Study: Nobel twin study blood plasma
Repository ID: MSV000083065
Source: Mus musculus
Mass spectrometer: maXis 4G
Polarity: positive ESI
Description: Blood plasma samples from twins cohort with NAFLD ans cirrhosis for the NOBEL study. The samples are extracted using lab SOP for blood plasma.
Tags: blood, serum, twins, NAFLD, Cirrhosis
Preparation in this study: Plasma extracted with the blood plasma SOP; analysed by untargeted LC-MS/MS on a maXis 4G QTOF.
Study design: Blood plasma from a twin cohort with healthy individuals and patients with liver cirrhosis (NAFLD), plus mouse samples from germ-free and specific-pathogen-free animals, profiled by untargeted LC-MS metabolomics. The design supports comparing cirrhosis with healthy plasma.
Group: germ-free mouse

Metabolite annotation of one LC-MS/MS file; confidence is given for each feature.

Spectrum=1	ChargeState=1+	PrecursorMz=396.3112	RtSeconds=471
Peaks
396.3114  1.000 [precursor] / 394.2927  0.010 / 394.2485  0.012 / 337.2344  0.024 / 217.1926  0.015 / 147.1192  0.011 /
144.1042  0.021 / 133.1011  0.011 [C10H13+] / 125.0028  0.010 / 119.0844  0.012 / 97.1034  0.011 / 95.0837  0.011 /
93.0704  0.010 [C7H9+] / 86.0324  0.019 / 85.0291  0.238 [C4H5O2+] / 83.0855  0.011 [C6H11+]
Interpretation: The ion is C23H42NO4+.

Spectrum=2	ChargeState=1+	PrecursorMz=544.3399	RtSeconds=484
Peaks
544.3414  0.286 [precursor] / 361.2744  0.105 [C23H37O3+] / 185.0766  0.077 / 184.0743  1.000 [C5H15NO4P+] / 125.0013  0.062 [C2H6O4P+]
Interpretation: [M+H]+ of LPC 20:4, C28H50NO7P (rule-based lipid annotation).

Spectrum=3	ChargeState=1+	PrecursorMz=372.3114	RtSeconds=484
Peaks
372.3114  1.000 [precursor] / 370.3019  0.043 / 324.1122  0.023 / 313.2364  0.082 / 184.0732  0.044 / 101.0586  0.027 /
99.0488  0.023 / 95.0860  0.023 [C7H11+] / 85.0294  0.547 [C4H5O2+]
Interpretation: The ion is C21H42NO4+.

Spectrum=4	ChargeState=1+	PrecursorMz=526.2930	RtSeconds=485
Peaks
526.2921  1.000 [precursor] / 524.3685  0.046 / 524.2731  0.108 / 523.3494  0.076 / 509.2838  0.125 / 508.2816  0.357 /
483.2608  0.052 / 481.2368  0.062 [C25H38O7P+ loss of C2H7N] / 386.2774  0.237 / 385.2751  0.843 / 354.2769  0.140 / 311.2379  0.080 /
216.0637  0.045 [C5H15NO6P+] / 186.0775  0.060 [C8H12NO4+] / 184.0714  0.113 / 173.0225  0.074 [C3H10O6P+] / 159.1174  0.057 [C12H15+] / 131.0875  0.081 /
129.0697  0.055 / 124.9992  0.043 / 93.0703  0.086 [C7H9+] / 91.0554  0.059 [C7H7+]
Interpretation: Precursor ion composition C27H45NO7P+; no structure assigned.

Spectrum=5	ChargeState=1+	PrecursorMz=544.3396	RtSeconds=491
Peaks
544.3398  1.000 [precursor] / 542.3218  0.086 / 526.3291  0.052 / 185.0773  0.028 / 184.0740  0.544 [C5H15NO4P+] / 125.0004  0.047 [C2H6O4P+] /
104.1079  0.281 [C5H14NO+] / 86.0977  0.038 [C5H12N+]
Interpretation: Level 3: LPC 20:4 | C28H50NO7P | [M+H]+.

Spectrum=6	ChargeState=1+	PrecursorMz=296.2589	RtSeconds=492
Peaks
296.2566  0.463 / 294.2144  0.101 / 280.2354  0.174 / 279.2338  1.000 [C18H31O2+ loss of NH3] / 261.2236  0.105 [C18H29O+ loss of H2O + NH3] / 256.0020  0.078 /
251.2379  0.131 [C17H31O+ loss of CH3NO] / 184.0749  0.071 / 181.1618  0.068 / 179.1430  0.088 / 151.1487  0.087 [C11H19+] / 138.1409  0.068 /
135.1202  0.069 / 123.1187  0.078 / 121.1024  0.199 [C9H13+] / 113.0988  0.068 / 111.0801  0.117 / 109.1021  0.169 [C8H13+] /
95.0878  0.120 / 83.0887  0.074 / 81.0704  0.211 [C6H9+] / 79.0548  0.072 [C6H7+]
Interpretation: The ion is C18H34NO2+.

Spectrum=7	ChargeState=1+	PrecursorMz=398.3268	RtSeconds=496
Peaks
398.3270  1.000 [precursor] / 339.2539  0.037 [C20H35O4+ loss of C3H9N] / 144.1034  0.017 [C7H14NO2+] / 85.0294  0.218 [C4H5O2+]
Interpretation: Ion C23H44NO4+, likely [M]+ of C23H44NO4; structure open. Class: Fatty Acyls.

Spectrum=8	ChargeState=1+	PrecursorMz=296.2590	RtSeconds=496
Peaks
296.2585  0.427 [precursor] / 280.2344  0.149 / 279.2333  1.000 [C18H31O2+ loss of NH3] / 278.2464  0.070 / 274.0158  0.065 / 261.2226  0.333 [C18H29O+ loss of H2O + NH3] /
251.2354  0.079 / 240.0963  0.078 / 210.9673  0.086 / 207.1786  0.055 / 184.0732  0.072 / 170.1545  0.053 [C10H20NO+] /
169.1243  0.140 [C10H17O2+] / 165.1275  0.057 / 159.1165  0.092 / 153.1295  0.136 / 135.1203  0.111 / 127.1125  0.382 [C8H15O+] /
109.1005  0.147 / 107.0851  0.074 / 95.0882  0.114 / 93.0717  0.063
Interpretation: The ion is C18H34NO2+.
